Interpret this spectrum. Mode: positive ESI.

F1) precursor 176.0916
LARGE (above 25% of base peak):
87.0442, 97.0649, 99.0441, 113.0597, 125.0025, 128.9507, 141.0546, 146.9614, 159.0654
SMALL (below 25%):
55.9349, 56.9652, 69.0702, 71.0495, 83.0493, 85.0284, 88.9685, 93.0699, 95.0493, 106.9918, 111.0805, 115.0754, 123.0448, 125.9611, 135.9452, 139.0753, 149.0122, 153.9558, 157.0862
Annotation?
Likely formula C7H10O4 ([M+NH4]+, ion C7H14NO4+). Observed at 0.7 min.
Fragment ions: 69.0702 C5H9+ | 71.0495 C4H7O+ | 83.0493 C5H7O+ | 85.0284 C4H5O2+ | 87.0442 C4H7O2+ | 95.0493 C6H7O+ | 97.0649 C6H9O+ | 99.0441 C5H7O2+ | 113.0597 C6H9O2+ | 115.0754 C6H11O2+ | 123.0448 C7H7O2+ | 141.0546 C7H9O3+ | 159.0654 C7H11O4+
Ranked candidates for C7H10O4 [M+NH4]+: 5,6-dihydro-6S-hydroxymethyl-4-methoxy-2H-pyran-2-one, COC1=CC(=O)OC(CO)C1: 0.06 | COC1=CC(=O)OC1C(C)O (in silico): 0.05 | something else: 0.89

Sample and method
Species: Homo sapiens
MS platform: Q Exactive
Method: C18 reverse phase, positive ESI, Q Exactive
Material: arm skin swab
Time: day 1
Extract: ethanol-water (9:1)
Keywords: SEED, untargeted metabolomics, fecal
